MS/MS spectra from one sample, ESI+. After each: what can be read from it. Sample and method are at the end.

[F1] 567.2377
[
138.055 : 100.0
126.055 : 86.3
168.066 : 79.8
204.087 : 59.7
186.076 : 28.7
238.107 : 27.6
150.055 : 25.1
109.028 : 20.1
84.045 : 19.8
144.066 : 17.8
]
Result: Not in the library, but it fragments like (NAG)(DAM)-None (CC(=O)NC1C(OC2C(COC(C)=O)OC(O)C(NC(C)=O)C2OC(C)C(=O)O)OC(CO)C(O)C1O) offset by +28.0313 = +C2H4. Formula C23H38N2O14, [M+H]+. The formula is firmer than the structure. tR 96 s.
Peak formulas, by exact mass: m/z 126.055 C6H8NO2+ | m/z 138.055 C7H8NO2+ | m/z 144.066 C6H10NO3+ | m/z 150.055 C8H8NO2+ | m/z 168.066 C8H10NO3+ | m/z 186.076 C8H12NO4+ | m/z 204.087 C8H14NO5+ | m/z 238.107 C12H16NO4+

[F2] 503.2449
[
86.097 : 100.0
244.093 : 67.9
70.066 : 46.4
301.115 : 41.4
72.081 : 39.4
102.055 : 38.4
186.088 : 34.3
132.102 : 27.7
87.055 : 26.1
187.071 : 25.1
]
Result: C20H35N6O9+; most likely C20H34N6O9 as [M+H]+. No structure assigned. (p = 0.95). tR 84 s.
Peak formulas, by exact mass: m/z 70.066 C4H8N+ | m/z 72.081 C4H10N+ | m/z 86.097 C5H12N+ | m/z 87.055 C3H7N2O+ | m/z 102.055 C4H8NO2+ | m/z 132.102 C6H14NO2+ | m/z 186.088 C7H12N3O3+ | m/z 187.071 C7H11N2O4+ | m/z 244.093 C9H14N3O5+ | m/z 301.115 C11H17N4O6+

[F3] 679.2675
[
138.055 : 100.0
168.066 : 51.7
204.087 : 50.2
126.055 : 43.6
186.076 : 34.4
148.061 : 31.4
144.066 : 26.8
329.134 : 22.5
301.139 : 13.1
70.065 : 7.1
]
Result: [M+H]+, C27H42N4O16, CC(=O)NC1C(OC2C3COC(O3)C(NC(C)=O)C2OC(C)C(=O)NC(C)C(=O)NC(CCC(=O)O)C(=O)O)OC(CO)C(O)C1O, (NAG)(anNAM)-Ae [level 2]. Belongs to Organic acids and derivatives > Carboxylic acids and derivatives. tR 97 s.
Peak formulas, by exact mass: m/z 126.055 C6H8NO2+ | m/z 138.055 C7H8NO2+ | m/z 144.066 C6H10NO3+ | m/z 148.061 C5H10NO4+ (*NC(CCC(=O)O)C(=O)O) | m/z 168.066 C8H10NO3+ | m/z 186.076 C8H12NO4+ | m/z 204.087 C8H14NO5+ HexNAc oxonium | m/z 301.139 C13H21N2O6+

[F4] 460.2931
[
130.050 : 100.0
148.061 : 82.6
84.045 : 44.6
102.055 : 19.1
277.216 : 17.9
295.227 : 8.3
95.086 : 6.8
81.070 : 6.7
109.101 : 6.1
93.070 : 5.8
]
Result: C23H42NO8+; most likely C23H41NO8 as [M+H]+. No structure assigned. Class: Carboxylic acids and derivatives. (p = 0.94). tR 205 s.
Peak formulas, by exact mass: m/z 81.070 C6H9+ | m/z 84.045 C4H6NO+ | m/z 93.070 C7H9+ | m/z 95.086 C7H11+ | m/z 102.055 C4H8NO2+ | m/z 109.101 C8H13+ | m/z 130.050 C5H8NO3+ | m/z 148.061 C5H10NO4+ | m/z 277.216 C18H29O2+ loss of C5H13NO6 | m/z 295.227 C18H31O3+ loss of C5H11NO5

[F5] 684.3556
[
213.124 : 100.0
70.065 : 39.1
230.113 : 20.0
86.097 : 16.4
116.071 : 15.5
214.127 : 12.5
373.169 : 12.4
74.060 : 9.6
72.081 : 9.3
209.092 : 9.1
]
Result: C30H50N7O11+; most likely C30H49N7O11 as [M+H]+. No structure assigned. (p = 0.90). tR 114 s.
Peak formulas, by exact mass: m/z 70.065 C4H8N+ | m/z 72.081 C4H10N+ | m/z 74.060 C3H8NO+ | m/z 86.097 C5H12N+ | m/z 116.071 C5H10NO2+ | m/z 209.092 C10H13N2O3+ | m/z 213.124 C10H17N2O3+ | m/z 230.113 C9H16N3O4+
Structure candidates for C30H49N7O11 [M+H]+, most likely first: 20% CC(=O)NC(C(=O)NC(C(=O)NC(CCC(N)=O)C(=O)NC(C(=O)N1CCCC1C(=O)N1CCCC1C(=O)O)C(C)C)C(C)O)C(C)O (in silico) | 80% something else

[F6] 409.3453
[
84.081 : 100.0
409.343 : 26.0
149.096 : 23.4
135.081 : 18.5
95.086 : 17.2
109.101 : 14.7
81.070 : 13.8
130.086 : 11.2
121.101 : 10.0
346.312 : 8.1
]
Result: C24H44N2O3, [M+H]+: FA 18:2 amide of lysine or an isomer (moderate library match). The chain is known only by its carbons and double bonds. Belongs to N-acyl amide. tR 302 s.
Peak formulas, by exact mass: m/z 81.070 C6H9+ | m/z 84.081 C5H10N+ | m/z 95.086 C7H11+ | m/z 109.101 C8H13+ | m/z 121.101 C9H13+ | m/z 130.086 C6H12NO2+ | m/z 149.096 C10H13O+ | m/z 346.312 C23H40NO+ loss of CH5NO2 | m/z 409.343 precursor

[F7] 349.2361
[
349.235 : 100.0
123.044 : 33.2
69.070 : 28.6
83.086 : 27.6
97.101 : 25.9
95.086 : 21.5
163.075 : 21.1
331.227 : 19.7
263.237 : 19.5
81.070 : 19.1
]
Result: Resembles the [M+H]+ spectrum of FA 20:4 (m/z 305.2475); the precursor differs by +CO2. Likely C21H32O4, observed as [M+H]+. The link is tentative. tR 305 s.
Peak formulas, by exact mass: m/z 69.070 C5H9+ | m/z 81.070 C6H9+ | m/z 83.086 C6H11+ | m/z 95.086 C7H11+ | m/z 97.101 C7H13+ | m/z 123.044 C7H7O2+ | m/z 163.075 C10H11O2+ loss of C11H22O2 | m/z 331.227 C21H31O3+ loss of H2O | m/z 349.235 precursor

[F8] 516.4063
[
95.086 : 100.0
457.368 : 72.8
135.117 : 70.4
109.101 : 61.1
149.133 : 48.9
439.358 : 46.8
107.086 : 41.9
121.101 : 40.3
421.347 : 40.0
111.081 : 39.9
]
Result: Ion formula probably C32H54NO4+. This ion alone may not settle the call. (p = 0.89). tR 310 s.
Peak formulas, by exact mass: m/z 95.086 C7H11+ | m/z 107.086 C8H11+ | m/z 109.101 C8H13+ | m/z 111.081 C7H11O+ | m/z 121.101 C9H13+ | m/z 135.117 C10H15+ | m/z 149.133 C11H17+ | m/z 421.347 C30H45O+ loss of C2H9NO3 | m/z 439.358 C30H47O2+ loss of C2H7NO2 | m/z 457.368 C30H49O3+ loss of C2H5NO

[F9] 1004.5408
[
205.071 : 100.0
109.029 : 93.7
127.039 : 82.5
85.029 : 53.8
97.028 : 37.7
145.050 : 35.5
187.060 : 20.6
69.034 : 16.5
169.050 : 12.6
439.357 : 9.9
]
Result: C49H82NO20+; most likely C49H78O20 as [M+NH4]+. No structure assigned. (p = 0.99). tR 206 s.
Peak formulas, by exact mass: m/z 69.034 C4H5O+ | m/z 85.029 C4H5O2+ | m/z 97.028 C5H5O2+ | m/z 109.029 C6H5O2+ | m/z 127.039 C6H7O3+ | m/z 145.050 C6H9O4+ | m/z 169.050 C8H9O4+ | m/z 187.060 C8H11O5+ | m/z 205.071 C8H13O6+ | m/z 439.357 C30H47O2+

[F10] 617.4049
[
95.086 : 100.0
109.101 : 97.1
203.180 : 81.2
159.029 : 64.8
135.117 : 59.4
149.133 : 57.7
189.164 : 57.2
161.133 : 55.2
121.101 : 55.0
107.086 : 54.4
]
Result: Ion formula C36H57O8+; adduct and structure open. (p = 1.00). tR 286 s.
Peak formulas, by exact mass: m/z 95.086 C7H11+ | m/z 107.086 C8H11+ | m/z 109.101 C8H13+ | m/z 121.101 C9H13+ | m/z 135.117 C10H15+ | m/z 149.133 C11H17+ | m/z 159.029 C6H7O5+ | m/z 161.133 C12H17+ | m/z 189.164 C14H21+ | m/z 203.180 C15H23+
Structure candidates for C36H58O9 [M+H-H2O]+, most likely first: 22% soyasapogenol B 3-O-beta-glucuronide, CC1(C)CC(O)C2(C)CCC3(C)C(=CCC4C5(C)CCC(OC6OC(C(=O)O)C(O)C(O)C6O)C(C)(CO)C5CCC43C)C2C1 | 78% something else

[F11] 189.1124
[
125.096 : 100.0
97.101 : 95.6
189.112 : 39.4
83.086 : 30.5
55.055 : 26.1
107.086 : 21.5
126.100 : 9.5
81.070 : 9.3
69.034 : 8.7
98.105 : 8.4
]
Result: C9H17O4+; most likely C9H16O4 as [M+H]+. No structure assigned. Class: Fatty Acyls. (p = 0.98). tR 165 s.
Peak formulas, by exact mass: m/z 55.055 C4H7+ loss of C5H10O4 | m/z 69.034 C4H5O+ loss of C5H12O3 | m/z 81.070 C6H9+ loss of C3H8O4 | m/z 83.086 C6H11+ loss of C3H6O4 | m/z 97.101 C7H13+ loss of C2H4O4 | m/z 107.086 C8H11+ loss of CH6O4 | m/z 125.096 C8H13O+ loss of CH2O2 + H2O | m/z 189.112 precursor
Structure candidates for C9H16O4 [M+H]+, most likely first: 26% Azelaic acid, O=C(O)CCCCCCCC(=O)O | 3% 3-ethylheptanedioic acid, CCC(CCCC(=O)O)CC(=O)O | 3% 3,4-dimethylheptanedioic acid, CC(CCC(=O)O)C(C)CC(=O)O | 68% something else

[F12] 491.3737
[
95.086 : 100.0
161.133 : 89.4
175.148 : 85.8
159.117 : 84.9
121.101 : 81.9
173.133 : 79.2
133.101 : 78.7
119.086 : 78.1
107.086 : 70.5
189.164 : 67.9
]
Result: Ion formula C30H51O5+; adduct and structure open. Class: Prenol lipids. (p = 1.00). tR 264 s.
Peak formulas, by exact mass: m/z 95.086 C7H11+ | m/z 107.086 C8H11+ | m/z 119.086 C9H11+ | m/z 121.101 C9H13+ | m/z 133.101 C10H13+ | m/z 159.117 C12H15+ | m/z 161.133 C12H17+ | m/z 173.133 C13H17+ | m/z 175.148 C13H19+ | m/z 189.164 C14H21+

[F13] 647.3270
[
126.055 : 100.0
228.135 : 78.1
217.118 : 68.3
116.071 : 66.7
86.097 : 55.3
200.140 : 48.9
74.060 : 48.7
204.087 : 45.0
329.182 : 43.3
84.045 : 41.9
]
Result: C27H47N6O12+; most likely C27H46N6O12 as [M+H]+. No structure assigned. Class: Carboxylic acids and derivatives. (p = 0.98). tR 99 s.
Peak formulas, by exact mass: m/z 74.060 C3H8NO+ | m/z 84.045 C4H6NO+ | m/z 86.097 C5H12N+ | m/z 116.071 C5H10NO2+ | m/z 126.055 C6H8NO2+ | m/z 200.140 C9H18N3O2+ | m/z 228.135 C10H18N3O3+
Structure candidates for C27H46N6O12 [M+H]+, most likely first: 9% CC(=O)NC1C(NC(=O)CC(N)C(=O)NC(CC(C)C)C(=O)NC(C(=O)N2CCCC2C(=O)O)C(C)O)OC(CO)C(O)C1O (in silico) | 3% CC(=O)NC1C(OC(C)C(NC(=O)C(CC(C)C)NC(=O)C(N)CC(N)=O)C(=O)N2CCCC2C(=O)O)OC(CO)C(O)C1O (in silico) | 88% something else

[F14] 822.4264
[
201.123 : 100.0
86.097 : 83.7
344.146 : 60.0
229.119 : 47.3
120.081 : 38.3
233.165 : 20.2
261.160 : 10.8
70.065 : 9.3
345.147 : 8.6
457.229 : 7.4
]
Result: C38H60N7O13+; most likely C38H59N7O13 as [M+H]+. No structure assigned. Class: Polypeptides. (p = 0.94). tR 193 s.
Peak formulas, by exact mass: m/z 70.065 C4H8N+ | m/z 86.097 C5H12N+ | m/z 120.081 C8H10N+ | m/z 201.123 C9H17N2O3+ | m/z 233.165 C14H21N2O+ | m/z 261.160 C15H21N2O2+

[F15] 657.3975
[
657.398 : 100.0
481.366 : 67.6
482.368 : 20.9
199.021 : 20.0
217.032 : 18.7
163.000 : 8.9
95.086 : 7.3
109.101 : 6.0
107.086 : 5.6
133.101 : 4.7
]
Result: C36H58NaO9+; most likely C36H58O9 as [M+Na]+. No structure assigned. (p = 0.98). tR 287 s.
Peak formulas, by exact mass: m/z 95.086 C7H11+ | m/z 107.086 C8H11+ | m/z 109.101 C8H13+ | m/z 133.101 C10H13+ | m/z 163.000 C6H4NaO4+ | m/z 199.021 C6H8NaO6+ | m/z 217.032 C6H10NaO7+ | m/z 481.366 C30H50NaO3+ loss of C6H8O6 | m/z 657.398 precursor
Structure candidates for C36H58O9 [M+Na]+, most likely first: 15% soyasapogenol B 3-O-beta-glucuronide, CC1(C)CC(O)C2(C)CCC3(C)C(=CCC4C5(C)CCC(OC6OC(C(=O)O)C(O)C(O)C6O)C(C)(CO)C5CCC43C)C2C1 | 85% something else

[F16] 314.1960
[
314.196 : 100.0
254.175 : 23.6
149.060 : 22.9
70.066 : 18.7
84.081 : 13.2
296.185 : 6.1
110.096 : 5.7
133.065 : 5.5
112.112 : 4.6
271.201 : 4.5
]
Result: Best formula C16H27NO5 as [M+H]+; not identified further. tR 155 s.
Peak formulas, by exact mass: m/z 70.066 C4H8N+ | m/z 84.081 C5H10N+ | m/z 110.096 C7H12N+ | m/z 112.112 C7H14N+ | m/z 133.065 C9H9O+ loss of C7H19NO4 | m/z 149.060 C9H9O2+ loss of C7H19NO3 | m/z 254.175 C14H24NO3+ loss of C2H4O2 | m/z 296.185 C16H26NO4+ loss of H2O | m/z 314.196 precursor

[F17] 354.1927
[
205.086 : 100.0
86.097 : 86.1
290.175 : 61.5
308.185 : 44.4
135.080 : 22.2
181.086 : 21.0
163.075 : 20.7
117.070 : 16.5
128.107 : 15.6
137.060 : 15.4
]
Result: C18H28NO6+; most likely C18H27NO6 as [M+H]+. No structure assigned. Class: Carboxylic acids and derivatives. (p = 0.91). tR 179 s.
Peak formulas, by exact mass: m/z 86.097 C5H12N+ | m/z 117.070 C9H9+ | m/z 128.107 C7H14NO+ | m/z 135.080 C9H11O+ | m/z 137.060 C8H9O2+ | m/z 163.075 C10H11O2+ loss of C8H17NO4 | m/z 181.086 C10H13O3+ loss of C8H15NO3 | m/z 205.086 C12H13O3+ loss of C6H15NO3 | m/z 290.175 C17H24NO3+ loss of CH2O2 + H2O | m/z 308.185 C17H26NO4+ loss of CH2O2
Structure candidates for C18H27NO6 [M+H]+, most likely first: 47% CCC(C)C(NC(=O)CC1CCC(=O)C1CC=CCC(=O)O)C(=O)O | 53% something else

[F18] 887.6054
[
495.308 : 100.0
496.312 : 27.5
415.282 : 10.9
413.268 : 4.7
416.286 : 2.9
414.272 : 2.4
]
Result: No annotation. tR 298 s.

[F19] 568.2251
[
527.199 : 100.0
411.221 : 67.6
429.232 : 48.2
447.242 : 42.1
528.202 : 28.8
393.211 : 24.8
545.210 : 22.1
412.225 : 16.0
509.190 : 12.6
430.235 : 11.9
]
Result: Unknown. tR 225 s.

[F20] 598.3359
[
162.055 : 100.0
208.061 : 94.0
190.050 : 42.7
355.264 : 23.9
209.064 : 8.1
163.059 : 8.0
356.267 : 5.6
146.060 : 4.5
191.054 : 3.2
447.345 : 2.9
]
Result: No confident match or formula. tR 291 s.

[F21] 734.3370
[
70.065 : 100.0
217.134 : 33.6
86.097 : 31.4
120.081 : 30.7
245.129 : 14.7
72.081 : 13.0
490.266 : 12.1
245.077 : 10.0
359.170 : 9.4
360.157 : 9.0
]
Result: C33H48N7O12+; most likely C33H47N7O12 as [M+H]+. No structure assigned. Class: Polypeptides. (p = 0.98). tR 165 s.
Peak formulas, by exact mass: m/z 70.065 C4H8N+ | m/z 72.081 C4H10N+ | m/z 86.097 C5H12N+ | m/z 120.081 C8H10N+ | m/z 217.134 C13H17N2O+ | m/z 245.129 C14H17N2O2+

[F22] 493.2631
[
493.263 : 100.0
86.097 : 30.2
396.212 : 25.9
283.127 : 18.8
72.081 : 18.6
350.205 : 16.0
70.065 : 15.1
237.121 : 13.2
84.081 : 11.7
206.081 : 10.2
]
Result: C22H38N4NaO7+; most likely C22H38N4O7 as [M+Na]+. No structure assigned. (p = 0.96). tR 169 s.
Peak formulas, by exact mass: m/z 70.065 C4H8N+ | m/z 72.081 C4H10N+ | m/z 84.081 C5H10N+ | m/z 86.097 C5H12N+ | m/z 206.081 C11H12NO3+ | m/z 350.205 C16H29N3NaO4+ loss of C6H9NO3 | m/z 493.263 precursor

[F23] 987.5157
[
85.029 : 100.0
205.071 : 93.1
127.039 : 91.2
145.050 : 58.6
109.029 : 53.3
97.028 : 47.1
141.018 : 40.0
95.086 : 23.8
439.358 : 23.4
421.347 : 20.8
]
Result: Ion formula C49H79O20+; adduct and structure open. Class: Prenol lipids. (p = 0.92). tR 207 s.
Peak formulas, by exact mass: m/z 85.029 C4H5O2+ | m/z 95.086 C7H11+ | m/z 97.028 C5H5O2+ | m/z 109.029 C6H5O2+ | m/z 127.039 C6H7O3+ | m/z 141.018 C6H5O4+ | m/z 145.050 C6H9O4+ | m/z 205.071 C8H13O6+ | m/z 421.347 C30H45O+ | m/z 439.358 C30H47O2+

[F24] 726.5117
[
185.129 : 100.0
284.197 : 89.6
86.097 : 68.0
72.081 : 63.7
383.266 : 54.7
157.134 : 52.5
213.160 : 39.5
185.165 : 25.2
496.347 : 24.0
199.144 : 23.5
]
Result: C36H68N7O8+; most likely C36H67N7O8 as [M+H]+. No structure assigned. Class: Carboxylic acids and derivatives. (p = 0.98). tR 207 s.
Peak formulas, by exact mass: m/z 72.081 C4H10N+ | m/z 86.097 C5H12N+ | m/z 157.134 C8H17N2O+ | m/z 185.129 C9H17N2O2+ | m/z 185.165 C10H21N2O+ | m/z 199.144 C10H19N2O2+ | m/z 213.160 C11H21N2O2+ | m/z 284.197 C14H26N3O3+

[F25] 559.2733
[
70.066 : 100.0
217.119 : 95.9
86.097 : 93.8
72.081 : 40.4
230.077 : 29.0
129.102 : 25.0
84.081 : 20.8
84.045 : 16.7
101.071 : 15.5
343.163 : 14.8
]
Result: C23H39N6O10+; most likely C23H38N6O10 as [M+H]+. No structure assigned. (p = 0.97). tR 106 s.
Peak formulas, by exact mass: m/z 70.066 C4H8N+ | m/z 72.081 C4H10N+ | m/z 84.045 C4H6NO+ | m/z 84.081 C5H10N+ | m/z 86.097 C5H12N+ | m/z 101.071 C4H9N2O+ | m/z 129.102 C6H13N2O+ | m/z 230.077 C8H12N3O5+

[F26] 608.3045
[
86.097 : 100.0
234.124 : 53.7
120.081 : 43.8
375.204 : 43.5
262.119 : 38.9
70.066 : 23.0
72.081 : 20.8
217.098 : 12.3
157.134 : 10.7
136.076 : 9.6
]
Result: C27H42N7O9+; most likely C27H41N7O9 as [M+H]+. No structure assigned. Class: Polypeptides. (p = 0.97). tR 134 s.
Peak formulas, by exact mass: m/z 70.066 C4H8N+ | m/z 72.081 C4H10N+ | m/z 86.097 C5H12N+ | m/z 120.081 C8H10N+ | m/z 136.076 C8H10NO+ | m/z 157.134 C8H17N2O+ | m/z 217.098 C12H13N2O2+ | m/z 234.124 C12H16N3O2+ | m/z 262.119 C13H16N3O3+

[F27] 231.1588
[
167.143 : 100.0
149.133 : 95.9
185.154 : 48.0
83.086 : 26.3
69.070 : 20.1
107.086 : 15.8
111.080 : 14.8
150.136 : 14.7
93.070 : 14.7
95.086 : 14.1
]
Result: C12H23O4+; most likely C12H22O4 as [M+H]+. No structure assigned. Class: Fatty Acyls. (p = 1.00). tR 230 s.
Peak formulas, by exact mass: m/z 69.070 C5H9+ loss of C7H14O4 | m/z 83.086 C6H11+ loss of C6H12O4 | m/z 93.070 C7H9+ loss of C5H14O4 | m/z 95.086 C7H11+ loss of C5H12O4 | m/z 107.086 C8H11+ loss of C4H12O4 | m/z 111.080 C7H11O+ loss of C5H12O3 | m/z 149.133 C11H17+ loss of CH6O4 | m/z 167.143 C11H19O+ loss of CH2O2 + H2O | m/z 185.154 C11H21O2+ loss of CH2O2
Structure candidates for C12H22O4 [M+H]+, most likely first: 40% Dodecanedioic acid, O=C(O)CCCCCCCCCCC(=O)O | 60% something else

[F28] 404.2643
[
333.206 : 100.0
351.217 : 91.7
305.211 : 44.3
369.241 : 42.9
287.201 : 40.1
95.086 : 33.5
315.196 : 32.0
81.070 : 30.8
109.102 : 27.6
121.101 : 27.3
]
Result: C20H38NO7+; most likely C20H34O7 as [M+NH4]+. No structure assigned. (p = 0.94). tR 244 s.
Peak formulas, by exact mass: m/z 81.070 C6H9+ | m/z 95.086 C7H11+ | m/z 109.102 C8H13+ | m/z 121.101 C9H13+ | m/z 287.201 C19H27O2+ loss of CH11NO5 | m/z 305.211 C19H29O3+ loss of CH9NO4 | m/z 315.196 C20H27O3+ loss of H11NO4 | m/z 333.206 C20H29O4+ loss of H9NO3 | m/z 351.217 C20H31O5+ loss of 2 H2O + NH3

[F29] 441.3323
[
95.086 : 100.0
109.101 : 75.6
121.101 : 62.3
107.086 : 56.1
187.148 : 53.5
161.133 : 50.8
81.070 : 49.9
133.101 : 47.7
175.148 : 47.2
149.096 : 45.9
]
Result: The ion is best explained as C24H45N2O5+. tR 300 s.
Peak formulas, by exact mass: m/z 81.070 C6H9+ | m/z 95.086 C7H11+ | m/z 107.086 C8H11+ | m/z 109.101 C8H13+ | m/z 121.101 C9H13+ | m/z 133.101 C10H13+ | m/z 149.096 C10H13O+ | m/z 161.133 C12H17+ | m/z 175.148 C13H19+ | m/z 187.148 C14H19+

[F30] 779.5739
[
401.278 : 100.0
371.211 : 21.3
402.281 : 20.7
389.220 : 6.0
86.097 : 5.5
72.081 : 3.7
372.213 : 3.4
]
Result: Not annotated. tR 238 s.

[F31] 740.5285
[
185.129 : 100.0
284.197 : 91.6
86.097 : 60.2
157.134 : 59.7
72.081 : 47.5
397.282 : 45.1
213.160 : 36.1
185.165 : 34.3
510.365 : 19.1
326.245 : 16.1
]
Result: C37H70N7O8+; most likely C37H69N7O8 as [M+H]+. No structure assigned. Class: Carboxylic acids and derivatives. (p = 0.99). tR 215 s.
Peak formulas, by exact mass: m/z 72.081 C4H10N+ | m/z 86.097 C5H12N+ | m/z 157.134 C8H17N2O+ | m/z 185.129 C9H17N2O2+ | m/z 185.165 C10H21N2O+ | m/z 213.160 C11H21N2O2+ | m/z 284.197 C14H26N3O3+ | m/z 326.245 C17H32N3O3+ | m/z 510.365 C26H48N5O5+

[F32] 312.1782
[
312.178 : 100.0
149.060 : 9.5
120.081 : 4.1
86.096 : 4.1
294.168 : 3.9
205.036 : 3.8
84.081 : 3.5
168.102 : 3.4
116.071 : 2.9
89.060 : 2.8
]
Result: C14H27NNaO5+; most likely C14H27NO5 as [M+Na]+. No structure assigned. This ion alone may not settle the call. (p = 0.90). tR 149 s.
Peak formulas, by exact mass: m/z 84.081 C5H10N+ | m/z 86.096 C5H12N+ | m/z 89.060 C4H9O2+ | m/z 116.071 C5H10NO2+ loss of C9H17NaO3 | m/z 120.081 C8H10N+ loss of C6H17NaO5 | m/z 149.060 C9H9O2+ loss of C5H18NNaO3 | m/z 168.102 C9H14NO2+ loss of C5H13NaO3 | m/z 294.168 C14H25NNaO4+ loss of H2O | m/z 312.178 precursor

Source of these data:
Organism: Mus musculus
Instrument: Q Exactive
Material: feces
Strain: C57BL/6N
Method: C18 UHPLC, Q Exactive, positive mode
Project: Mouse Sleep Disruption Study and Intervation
